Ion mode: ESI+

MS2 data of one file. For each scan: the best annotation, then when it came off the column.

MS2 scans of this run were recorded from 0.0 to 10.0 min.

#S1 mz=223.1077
99.0441|4
120.0810|100 = C8H10N+ phenylalanine immonium
121.0844|9
155.9749|8
166.0865|61 = C9H12NO2+ (piece *NC(Cc1ccccc1)C(=O)O)
167.0899|5
177.1025|19 = C10H13N2O+ (CH2O2 lost)
177.9566|4
200.9730|6
223.1079|4 = C11H15N2O3+ (precursor)
Interpretation: Neutral formula C11H14N2O3 ([M+H]+); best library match Glycyl-L-phenylalanine, SMILES NCC(=O)NC(Cc1ccccc1)C(=O)O. (Carboxylic acids and derivatives). tR 0.9 min.

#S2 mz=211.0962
105.0336|47 = C7H5O+
149.0599|100 = C9H9O2+ (C2H6O2 lost)
150.0634|9
151.0755|9 = C9H11O2+ (C2H4O2 lost)
167.0706|30 = C9H11O3+ (C2H4O lost)
170.9140|10
187.9173|14
193.0852|11
193.1339|19
193.9304|26
Interpretation: Composition C11H15O4+; not identified further. (p = 0.98). tR 1.8 min.

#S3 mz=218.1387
97.0649|19 = C6H9O+
109.1013|16 = C8H13+
125.0600|18 = C7H9O2+ (C3H11NO2 lost)
137.0602|23 = C8H9O2+ (C2H11NO2 lost)
141.0912|28 = C8H13O2+ (C2H7NO2 lost)
154.1227|100 = C9H16NO+ (CH2O2 + H2O lost)
172.1333|99 = C9H18NO2+ (CH2O2 lost)
172.9525|34
183.0654|25
183.1018|16 = C10H15O3+ (H2O + NH3 lost)
Interpretation: Composition C10H20NO4+; not identified further. Likely class: Carboxylic acids and derivatives. (p = 1.00). tR 1.2 min.

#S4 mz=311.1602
70.0656|13 = C4H8N+
84.0810|20 = C5H10N+
130.0868|8 = C6H12NO2+
192.1022|35 = C11H14NO2+
194.1187|5 = C11H16NO2+
210.1131|12 = C11H16NO3+
213.1242|7 = C10H17N2O3+ (C5H6O2 lost)
255.1343|18 = C12H19N2O4+ (C3H4O lost)
294.1335|10 = C15H20NO5+ (NH3 lost)
311.1604|100 = C15H23N2O5+ (precursor)
Interpretation: Best ion formula, uncertain: C15H23N2O5+. (p = 0.74). tR 1.0 min.

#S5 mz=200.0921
95.0492|44 = C6H7O+
99.0441|25 = C5H7O2+
109.0650|23 = C7H9O+ (C2H5NO3 lost)
123.0443|36 = C7H7O2+ (C2H7NO2 lost)
128.9510|45
131.9745|21
137.0601|56 = C8H9O2+ (CH5NO2 lost)
155.0704|43 = C8H11O3+ (CH3NO lost)
165.0548|100 = C9H9O3+ (H2O + NH3 lost)
183.0655|81 = C9H11O4+ (NH3 lost)
Interpretation: Composition C9H14NO4+; not identified further. (p = 0.95). tR 0.8 min.

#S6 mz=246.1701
69.0702|4 = C5H9+
86.0965|100 = C5H12N+
87.0998|15
124.0873|8
156.0809|9
165.0912|10 = C10H13O2+ (C2H11NO2 lost)
167.1066|4 = C10H15O2+ (C2H9NO2 lost)
183.1019|25 = C10H15O3+ (C2H9NO lost)
211.0968|4
224.9272|4
Interpretation: Composition C12H24NO4+; not identified further. Likely class: Carboxylic acids and derivatives. (p = 0.99). tR 1.8 min.

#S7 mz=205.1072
81.0700|12 = C6H9+
95.0856|19 = C7H11+
105.0701|9 = C8H9+
123.0806|100 = C8H11O+ (CH6O4 lost)
124.0841|8
141.0912|13 = C8H13O2+ (CH2O2 + H2O lost)
149.0967|6
151.0755|58 = C9H11O2+ (3 H2O lost)
169.0861|35 = C9H13O3+ (2 H2O lost)
187.0969|28 = C9H15O4+ (H2O lost)
Interpretation: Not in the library, but it fragments like Hydroxysebacic acid (O=C(O)CCCCCCC(O)CC(=O)O) offset by -14.0157 = -CH2. That gives C9H16O5 ([M+H]+). The formula is firmer than the structure. tR 1.7 min.

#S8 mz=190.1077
81.0700|17 = C6H9+
109.0650|16 = C7H9O+ (CH7NO3 lost)
111.0442|9 = C6H7O2+ (C2H9NO2 lost)
127.0756|16 = C7H11O2+ (CH5NO2 lost)
137.0601|100 = C8H9O2+ (2 H2O + NH3 lost)
138.0634|10
155.0704|46 = C8H11O3+ (H2O + NH3 lost)
156.0737|4
173.0811|80 = C8H13O4+ (NH3 lost)
174.0844|8
Interpretation: Composition C8H16NO4+; not identified further. (p = 1.00). tR 1.4 min.

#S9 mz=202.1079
101.0598|17 = C5H9O2+
111.0443|31 = C6H7O2+ (C3H9NO2 lost)
121.0651|15 = C8H9O+ (CH7NO3 lost)
125.0600|100 = C7H9O2+ (C2H7NO2 lost)
129.0549|17 = C6H9O3+ (C3H7NO lost)
139.0758|27 = C8H11O2+ (CH5NO2 lost)
149.0600|17 = C9H9O2+ (2 H2O + NH3 lost)
167.0704|39 = C9H11O3+ (H2O + NH3 lost)
185.0813|68 = C9H13O4+ (NH3 lost)
202.1078|15 = C9H16NO4+ (precursor)
Interpretation: Composition C9H16NO4+; not identified further. (p = 1.00). tR 1.0 min.

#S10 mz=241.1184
84.0809|32 = C5H10N+
99.0443|13 = C5H7O2+
130.0865|14 = C6H12NO2+
134.0967|100 = C9H12N+
135.1002|11
142.9485|6
152.1073|7 = C9H14NO+ (C2H3NO3 lost)
197.1289|48 = C10H17N2O2+ (CO2 lost)
198.1134|13 = C10H16NO3+ (HNCO lost)
224.0917|17 = C11H14NO4+ (NH3 lost)
Interpretation: Composition C11H17N2O4+; not identified further. (p = 0.99). tR 1.6 min.

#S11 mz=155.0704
67.0546|40 = C5H7+ (C3H4O3 lost)
81.0700|91 = C6H9+ (C2H2O3 lost)
83.0493|24 = C5H7O+ (C3H4O2 lost)
95.0492|36 = C6H7O+ (C2H4O2 lost)
97.0649|38 = C6H9O+ (C2H2O2 lost)
109.0649|54 = C7H9O+ (CH2O2 lost)
111.0442|100 = C6H7O2+ (C2H4O lost)
113.9639|49
137.0601|26 = C8H9O2+ (H2O lost)
155.0705|40 = C8H11O3+ (precursor)
Interpretation: Composition C8H11O3+; not identified further. (p = 1.00). tR 1.4 min.

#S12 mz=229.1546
70.0655|16 = C4H8N+
85.0649|18 = C5H9O+
86.0965|85 = C5H12N+
109.0650|9 = C7H9O+
116.0708|100 = C5H10NO2+
123.0806|13 = C8H11O+
141.1027|15 = C7H13N2O+ (C4H8O2 lost)
167.1067|17 = C10H15O2+ (CH6N2O lost)
211.1083|10
229.1553|15 = C11H21N2O3+ (precursor)
Interpretation: Ion C11H21N2O3+, likely [M+H]+ of C11H20N2O3; structure open. (p = 0.99). tR 1.4 min.
Ranked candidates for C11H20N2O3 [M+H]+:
- Leucylproline, CC(C)CC(N)C(=O)N1CCCC1C(=O)O, p=8%
- H-Ile-Pro-OH, CCC(C)C(N)C(=O)N1CCCC1C(=O)O, p=7%
- none of these, p=85%

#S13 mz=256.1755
89.0598|100 = C4H9O2+ (piece *CCOCCO)
90.0631|5
133.0862|63 = C6H13O3+ (piece *CCOCCOCCO)
134.0895|4
151.0967|4 = C6H15O4+ (piece *OCCOCCOCCO)
177.1123|7 = C8H17O4+ (piece *CCOCCOCCOCCO)
195.1231|3
239.1489|53 = C10H23O6+ (NH3 lost)
240.1521|6
Interpretation: C10H22O6, seen as [M+NH4]+; assigned to pentaethylene glycol, OCCOCCOCCOCCOCCO. Likely class: Organooxygen compounds. (p = 0.91). tR 1.0 min.
Ranked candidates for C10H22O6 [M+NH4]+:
- pentaethylene glycol, OCCOCCOCCOCCOCCO, p=91%
- none of these, p=9%

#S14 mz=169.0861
55.0547|21 = C4H7+
81.0701|35 = C6H9+ (C3H4O3 lost)
109.0650|100 = C7H9O+ (C2H4O2 lost)
111.0442|40 = C6H7O2+ (C3H6O lost)
123.0807|66 = C8H11O+ (CH2O2 lost)
125.0600|29 = C7H9O2+ (C2H4O lost)
128.0195|28
133.0651|53 = C9H9O+ (2 H2O lost)
151.0755|39 = C9H11O2+ (H2O lost)
152.0345|79
Interpretation: Ion C9H13O3+, likely [M+H]+ of C9H12O3; structure open. (p = 0.93). tR 1.3 min.

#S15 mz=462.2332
91.8879|9
135.0809|18 = C9H11O+
175.0758|11 = C11H11O2+
175.1124|8 = C12H15O+
201.1275|14 = C14H17O+
203.1072|23 = C13H15O2+
229.1223|9 = C15H17O2+
247.1335|27 = C15H19O3+
265.1436|100 = C15H21O4+
266.1472|13
Interpretation: Ion C21H36NO10+, likely [M+NH4]+ of C21H32O10; structure open. Likely class: Prenol lipids. (p = 0.93). tR 1.8 min.
Ranked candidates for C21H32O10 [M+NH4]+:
- dihydrophaseic acid 4-O-glucoside, CC(C=CC1(O)C2(C)COC1(C)CC(OC1OC(CO)C(O)C(O)C1O)C2)=CC(=O)O, p=42%
- CC1C2(OC3OC(CO)C(O)C(O)C3O)CC34CC(=O)OC3(CC(O)C4C)C1(C)CO2, p=11%
- none of these, p=47%

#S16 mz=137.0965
67.0546|55 = C5H7+ (C4H6O lost)
81.0701|65 = C6H9+ (C3H4O lost)
91.0543|52 = C7H7+ (C2H6O lost)
93.0699|45 = C7H9+ (C2H4O lost)
95.0493|51 = C6H7O+ (C3H6 lost)
97.0649|100 = C6H9O+ (C3H4 lost)
109.0649|58 = C7H9O+ (C2H4 lost)
121.0287|47
128.9509|70
137.0965|68 = C9H13O+ (precursor)
Interpretation: Composition C9H13O+; not identified further. (p = 1.00). tR 1.6 min.

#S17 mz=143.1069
55.0547|15 = C4H7+ (C4H8O2 lost)
57.0703|12 = C4H9+ (C4H6O2 lost)
71.0494|100 = C4H7O+ (C4H8O lost)
73.0650|14 = C4H9O+ (C4H6O lost)
83.0856|13 = C6H11+ (C2H4O2 lost)
85.0649|54 = C5H9O+ (C3H6O lost)
97.1012|24 = C7H13+ (CH2O2 lost)
107.0856|62 = C8H11+ (2 H2O lost)
125.0963|39 = C8H13O+ (H2O lost)
143.1069|16 = C8H15O2+ (precursor)
Interpretation: Composition C8H15O2+; not identified further. (p = 1.00). tR 0.9 min.

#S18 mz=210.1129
69.0702|10 = C5H9+
96.0444|77 = C5H6NO+
105.0336|47 = C7H5O+
149.0599|87 = C9H9O2+ (C2H7NO lost)
165.0912|9 = C10H13O2+ (CH3NO lost)
170.9143|9
186.9679|8
187.9168|14
193.9306|26
210.1128|100 = C11H16NO3+ (precursor)
Interpretation: Composition C11H16NO3+; not identified further. (p = 0.96). tR 1.3 min.
Ranked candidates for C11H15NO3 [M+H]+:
- N,N-bis(2-hydroxyethyl)benzamide, O=C(c1ccccc1)N(CCO)CCO, p=21%
- none of these, p=79%

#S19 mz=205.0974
118.0653|7 = C8H8N+ (C3H5NO2 lost)
132.0811|4 = C9H10N+ (C2H3NO2 lost)
144.0810|12 = C10H10N+ (CH3NO2 lost)
146.0603|78 = C9H8NO+ (C2H5NO lost)
147.0635|9
159.0917|8 = C10H11N2+ (CH2O2 lost)
170.0601|4 = C11H8NO+ (H2O + NH3 lost)
188.0709|100 = C11H10NO2+ (NH3 lost)
189.0743|13
Interpretation: Tryptophan, C11H12N2O2, [M+H]+, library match (level 2). SMILES NC(Cc1c[nH]c2ccccc12)C(=O)O The isomer O=C(O)CNCc1c[nH]c2ccccc12 fits about as well. Class: Organoheterocyclic compounds / Indoles and derivatives. tR 1.0 min.

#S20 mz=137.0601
79.0544|18 = C6H7+ (C2H2O2 lost)
81.0700|61 = C6H9+ (C2O2 lost)
91.0543|35 = C7H7+ (CH2O2 lost)
93.0700|15 = C7H9+ (CO2 lost)
95.0492|11 = C6H7O+ (C2H2O lost)
97.0650|10
109.0650|100 = C7H9O+ (CO lost)
119.0493|15 = C8H7O+ (H2O lost)
128.9510|9
137.0600|28 = C8H9O2+ (precursor)
Interpretation: Composition C8H9O2+; not identified further. (p = 1.00). tR 1.4 min.

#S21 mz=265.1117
81.0448|4
120.0810|33 = C8H10N+
121.0844|3
122.0715|100 = C6H8N3+
123.0748|6
144.0480|28 = C6H10NOS+
Interpretation: Composition C12H17N4OS+; not identified further. Likely class: Diazines. (p = 1.00). tR 1.5 min.

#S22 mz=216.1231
72.0811|17
95.0492|29 = C6H7O+
99.0441|57 = C5H7O2+
111.0804|22 = C7H11O+
135.0807|18 = C9H11O+ (CH7NO3 lost)
139.0757|32 = C8H11O2+ (C2H7NO2 lost)
153.0914|30 = C9H13O2+ (CH5NO2 lost)
163.0754|24 = C10H11O2+ (2 H2O + NH3 lost)
181.0862|100 = C10H13O3+ (H2O + NH3 lost)
199.0969|22 = C10H15O4+ (NH3 lost)
Interpretation: Composition C10H18NO4+; not identified further. (p = 1.00). tR 1.5 min.

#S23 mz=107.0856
65.0389|9 = C5H5+ (C3H6 lost)
67.0546|8 = C5H7+ (C3H4 lost)
79.0544|93 = C6H7+ (C2H4 lost)
80.0577|5
91.0542|100 = C7H7+ (CH4 lost)
92.0576|9
95.0492|6
97.0075|11
105.0700|49
107.0856|88 = C8H11+ (precursor)
Interpretation: Composition C8H11+; not identified further. (p = 1.00). tR 1.0 min.
Ranked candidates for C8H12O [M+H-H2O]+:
- 2,5-dimethylcyclohexa-2,4-dien-1-ol, CC1=CC=C(C)C(O)C1, p=7%
- 1,5-dimethylcyclohexa-2,4-dien-1-ol, CC1=CC=CC(C)(O)C1, p=6%
- 1,4-dimethylcyclohexa-2,4-dien-1-ol, CC1=CCC(C)(O)C=C1, p=5%
- none of these, p=82%

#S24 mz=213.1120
88.0758|23
107.0856|31 = C8H11+
123.0806|19 = C8H11O+ (C3H6O3 lost)
149.0962|35 = C10H13O+ (CH2O2 + H2O lost)
151.0756|59 = C9H11O2+ (C2H6O2 lost)
153.0911|27 = C9H13O2+ (C2H4O2 lost)
169.0861|100 = C9H13O3+ (C2H4O lost)
177.0912|40 = C11H13O2+ (2 H2O lost)
195.1021|97 = C11H15O3+ (H2O lost)
213.1102|45 = C11H17O4+ (precursor)
Interpretation: Composition C11H17O4+; not identified further. (p = 1.00). tR 1.4 min.

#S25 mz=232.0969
74.0602|3 = C3H8NO+
86.0964|3
95.0492|3 = C6H7O+
99.0441|2 = C5H7O2+
102.0550|37 = C4H8NO2+
144.0810|3 = C10H10N+ (C3H4O3 lost)
146.0603|10 = C9H8NO+ (C4H6O2 lost)
151.0753|2 = C9H11O2+ (C4H3NO lost)
188.0709|31 = C11H10NO2+ (C2H4O lost)
232.0969|100 = C13H14NO3+ (precursor)
Interpretation: Composition C13H14NO3+; not identified further. (p = 0.93). tR 1.5 min.

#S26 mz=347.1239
139.0872|7 = C7H11N2O+
151.0754|12 = C9H11O2+
163.0392|7 = C9H7O3+
167.0816|100 = C8H11N2O2+
168.0851|8
216.0659|5 = C12H10NO3+
256.0966|9 = C15H14NO3+ (C2H5NO3 lost)
273.1233|41 = C15H17N2O3+ (C2H2O3 lost)
301.1185|11 = C16H17N2O4+ (CH2O2 lost)
347.1239|21 = C17H19N2O6+ (precursor)
Interpretation: Ion C17H19N2O6+, likely [M+H]+ of C17H18N2O6; structure open. (p = 0.95). tR 1.1 min.

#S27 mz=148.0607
84.0445|100 = C4H6NO+ (CH2O2 + H2O lost)
84.0809|7
88.0394|11
101.0598|8
102.0551|33 = C4H8NO2+ (CH2O2 lost)
105.0336|21
130.0502|29 = C5H8NO3+ (H2O lost)
130.0866|7
130.9667|10
148.0607|8 = C5H10NO4+ (precursor)
Interpretation: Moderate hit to glutamic acid, NC(CCC(=O)O)C(=O)O; C5H9NO4 as [M+H]+. The formula is firmer than the structure. (Carboxylic acids and derivatives). tR 0.8 min.

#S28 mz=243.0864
95.0492|36 = C6H7O+
123.0443|21 = C7H7O2+
140.0470|62 = C7H8O3+•
149.0963|19
153.0912|18 = C9H13O2+ (C2H2O4 lost)
155.0704|100 = C8H11O3+ (C3H4O3 lost)
181.0497|58 = C9H9O4+ (C2H6O2 lost)
193.0503|31 = C10H9O4+ (CH6O2 lost)
207.0657|34 = C11H11O4+ (2 H2O lost)
225.0762|20 = C11H13O5+ (H2O lost)
Interpretation: Formula C11H14O6 ([M+H]+), rings plus double bonds: 5. No structure assigned. tR 1.4 min.

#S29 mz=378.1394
85.0285|8 = C4H5O2+
95.0492|6 = C6H7O+
123.0443|10 = C7H7O2+
140.0471|38 = C7H8O3+•
155.0704|60 = C8H11O3+
156.0736|6
180.0868|6 = C6H14NO5+
181.0498|7 = C9H9O4+
199.0606|100 = C9H11O5+
200.0640|10
Interpretation: [M+NH4]+ of C15H20O10: Glucosyringic acid, COc1cc(C(=O)O)cc(OC)c1OC1OC(CO)C(O)C(O)C1O, or an isomer much like it. Likely class: Tannins. (p = 0.94). tR 1.0 min.
Ranked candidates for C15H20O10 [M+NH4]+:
- Glucosyringic acid, COc1cc(C(=O)O)cc(OC)c1OC1OC(CO)C(O)C(O)C1O, p=40%
- Benzoic acid + 1O, 2MeO, O-Hex, COc1cc(C(=O)OC2OC(CO)C(O)C(O)C2O)cc(OC)c1O, p=12%
- none of these, p=48%

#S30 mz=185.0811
84.9597|37
85.0285|47 = C4H5O2+
85.0649|71 = C5H9O+
109.0649|56 = C7H9O+ (C2H4O3 lost)
125.0599|60 = C7H9O2+ (C2H4O2 lost)
139.0756|65 = C8H11O2+ (CH2O2 lost)
151.0755|49
163.9404|46
167.0704|100 = C9H11O3+ (H2O lost)
167.1069|44
Interpretation: Composition C9H13O4+; not identified further. (p = 0.98). tR 1.1 min.
Ranked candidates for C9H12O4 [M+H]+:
- COc1cc(=O)oc(C)c1CCO, p=7%
- 2-[(3Z)-3-ethylidene-2-oxooxan-4-yl]acetic acid, CC=C1C(=O)OCCC1CC(=O)O, p=6%
- none of these, p=87%

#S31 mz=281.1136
84.0809|15
88.0394|36 = C3H6NO2+
120.0810|100 = C8H10N+
142.0502|25
166.0865|85 = C9H12NO2+
167.0896|13
175.0869|37 = C10H11N2O+
200.0709|42 = C12H10NO2+ (CH7NO3 lost)
235.1082|27 = C12H15N2O3+ (CH2O2 lost)
246.0761|27 = C13H12NO4+ (H2O + NH3 lost)
Interpretation: C13H16N2O5, [M+H]+: Asp-Phe or an isomer (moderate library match). NC(CC(=O)O)C(=O)NC(Cc1ccccc1)C(=O)O. Belongs to Organic acids and derivatives > Carboxylic acids and derivatives. tR 1.1 min.

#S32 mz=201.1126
95.0856|14 = C7H11+
99.0441|100 = C5H7O2+
123.0807|17 = C8H11O+ (C2H6O3 lost)
125.0600|13 = C7H9O2+ (C3H8O2 lost)
127.0756|20 = C7H11O2+ (C3H6O2 lost)
137.0964|22 = C9H13O+ (CH2O2 + H2O lost)
141.0914|14 = C8H13O2+ (C2H4O2 lost)
155.1068|27 = C9H15O2+ (CH2O2 lost)
165.0912|33 = C10H13O2+ (2 H2O lost)
183.1020|52 = C10H15O3+ (H2O lost)
Interpretation: Composition C10H17O4+; not identified further. (p = 1.00). tR 1.7 min.

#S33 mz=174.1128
95.0856|10 = C7H11+ (CH5NO3 lost)
97.0649|100 = C6H9O+ (C2H7NO2 lost)
106.9920|11
111.0806|15 = C7H11O+ (CH5NO2 lost)
125.0028|24
139.0757|33 = C8H11O2+ (H2O + NH3 lost)
141.0913|45
156.1020|36 = C8H14NO2+ (H2O lost)
157.0861|14 = C8H13O3+ (NH3 lost)
158.0031|10
Interpretation: Composition C8H16NO3+; not identified further. (p = 1.00). tR 1.3 min.

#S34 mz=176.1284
81.0700|12 = C6H9+ (C2H9NO3 lost)
95.0856|19 = C7H11+ (CH7NO3 lost)
97.0649|18 = C6H9O+ (C2H9NO2 lost)
106.9920|7
123.0806|25 = C8H11O+ (2 H2O + NH3 lost)
125.0028|11
128.9509|12
141.0913|100 = C8H13O2+ (H2O + NH3 lost)
142.0944|8
172.9525|9
Interpretation: Ion C8H18NO3+, likely [M+NH4]+ of C8H14O3; structure open. (p = 0.94). tR 1.5 min.
Ranked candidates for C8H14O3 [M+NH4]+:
- 5-ethyl-5-[(1R)-1-hydroxyethyl]oxolan-2-one, CCC1(C(C)O)CCC(=O)O1, p=5%
- 4-ethyl-5-oxohexanoic acid, CCC(CCC(=O)O)C(C)=O, p=5%
- 6-(1-hydroxyethyl)-5-methyloxan-2-one, CC(O)C1OC(=O)CCC1C, p=4%
- none of these, p=86%

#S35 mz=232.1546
55.0547|4 = C4H7+
72.0811|89 = C4H10N+
73.0844|9
86.0965|100 = C5H12N+
87.0999|13
118.0864|3
132.1022|6 = C6H14NO2+
185.1654|4
Interpretation: Composition C11H22NO4+; not identified further. Likely class: Carboxylic acids and derivatives. (p = 1.00). tR 0.9 min.

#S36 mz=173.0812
81.0701|53 = C6H9+ (C2H4O4 lost)
97.0649|20 = C6H9O+ (C2H4O3 lost)
109.0650|71 = C7H9O+ (CH2O2 + H2O lost)
111.0442|26 = C6H7O2+ (C2H6O2 lost)
127.0756|29 = C7H11O2+ (CH2O2 lost)
137.0601|100 = C8H9O2+ (2 H2O lost)
138.0634|9
155.0704|18 = C8H11O3+ (H2O lost)
156.1021|10
173.0812|10 = C8H13O4+ (precursor)
Interpretation: Composition C8H13O4+; not identified further. (p = 1.00). tR 1.4 min.
